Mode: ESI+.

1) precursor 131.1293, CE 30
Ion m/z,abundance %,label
72.0809,100,C4H10N+ (piece *CCCCN)
89.1159,5,
114.1027,26,C5H12N3+ (NH3 lost)
131.1292,16,precursor
Identity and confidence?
[M+H]+ of C5H14N4: Agmatine, N=C(N)NCCCCN. Confidence 0.90. tR 1.0 min.
Possible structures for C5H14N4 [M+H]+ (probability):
- Agmatine, N=C(N)NCCCCN (90%)
- something else (10%)

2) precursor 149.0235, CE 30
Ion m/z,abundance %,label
93.0336,2,C6H5O+ (C2O2 lost)
121.0285,25,C7H5O2+ (CO lost)
121.0396,7,
149.0236,100,precursor
Best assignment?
Ion formula C8H5O3+; adduct and structure open. Confidence 1.00. tR 1.0 min.

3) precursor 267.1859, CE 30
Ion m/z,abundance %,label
131.0853,2,C10H11+
166.0654,13,C12H8N+
167.0730,2,
182.0841,2,
183.0919,46,C12H11N2+ (C6H12 lost)
267.1859,100,precursor
What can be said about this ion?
Ion formula C18H23N2+; adduct and structure open. Confidence 1.00. tR 1.0 min.
Possible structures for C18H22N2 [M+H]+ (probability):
- CC(C)CC(C)N=C1C=CC(=Nc2ccccc2)C=C1 (30%)
- CCC(C)C(C)N=C1C=CC(=Nc2ccccc2)C=C1 (4%)
- something else (66%)

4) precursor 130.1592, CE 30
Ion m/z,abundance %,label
74.0965,11,C4H12N+ (C4H8 lost)
88.1122,54,C5H14N+ (C3H6 lost)
130.1592,100,precursor
Identity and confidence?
Ion formula C8H20N+; adduct and structure open. Class: Organonitrogen compounds. Confidence 1.00. tR 1.0 min.

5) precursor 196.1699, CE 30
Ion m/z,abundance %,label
81.0699,1,C6H9+
84.0444,1,C4H6NO+
95.0854,1,C7H11+
196.1699,100,precursor
Annotation?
Ion formula C12H22NO+; adduct and structure open. Confidence 1.00. tR 1.0 min.

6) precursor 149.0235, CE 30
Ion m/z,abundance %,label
93.0335,2,C6H5O+ (C2O2 lost)
121.0284,26,C7H5O2+ (CO lost)
121.0394,5,
149.0235,100,precursor
Identity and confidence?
Ion formula C8H5O3+; adduct and structure open. May be an in-source fragment. Confidence 1.00. tR 1.0 min.

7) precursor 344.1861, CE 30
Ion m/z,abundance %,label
80.9482,19,
163.0761,24,C10H11O2+
215.0336,100,C12H7O4+
Identity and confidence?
Ion formula C20H26NO4+; adduct and structure open. Confidence 0.90. tR 1.0 min.

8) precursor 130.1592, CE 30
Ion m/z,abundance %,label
74.0965,10,C4H12N+ (C4H8 lost)
84.0446,2,
88.1122,48,C5H14N+ (C3H6 lost)
130.1592,100,precursor
Annotation?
Ion formula C8H20N+; adduct and structure open. Class: Organonitrogen compounds. Confidence 1.00. tR 1.0 min.

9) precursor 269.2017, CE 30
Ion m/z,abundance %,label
184.0997,100,C12H12N2+•
185.1075,46,C12H13N2+ (C6H12 lost)
212.1268,5,
269.2005,31,precursor
Annotation?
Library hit: 6PPD; C18H24N2; [M+H]+; CC(C)CC(C)Nc1ccc(Nc2ccccc2)cc1. tR 1.1 min.

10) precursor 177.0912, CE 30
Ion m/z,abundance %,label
105.0337,100,C7H5O+ (C4H8O lost)
123.0443,17,C7H7O2+ (C4H6 lost)
177.0912,65,precursor
Annotation?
Ion formula C11H13O2+; adduct and structure open. Class: Benzene and substituted derivatives. Confidence 0.99. tR 1.1 min.

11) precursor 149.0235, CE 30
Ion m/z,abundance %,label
93.0338,1,C6H5O+ (C2O2 lost)
111.0445,2,
121.0285,25,C7H5O2+ (CO lost)
121.0395,5,
149.0235,100,precursor
Annotation?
Ion formula C8H5O3+; adduct and structure open. Confidence 1.00. tR 1.1 min.

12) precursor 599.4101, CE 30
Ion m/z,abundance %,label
107.0855,14,C8H11+
119.0860,11,C9H11+
121.1014,9,C9H13+
133.1012,10,C10H13+
157.1013,11,C12H13+
159.1166,9,C12H15+
165.0911,16,C10H13O2+
221.1536,20,C14H21O2+
507.3470,68,C33H47O4+ (C7H8 lost)
599.4099,100,precursor
Which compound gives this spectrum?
Ion formula C40H55O4+; adduct and structure open. Class: Prenol lipids. Confidence 0.99. tR 1.1 min.

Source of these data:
Organism: Arabidopsis thaliana
Mass spectrometer: Thermo Q Exactive HF hybrid Orbitrap
Method: lipidomics, CSH C18, positive mode
Material: plant tissue
Title: Arabidopsis Nit1 knockout metabolomics
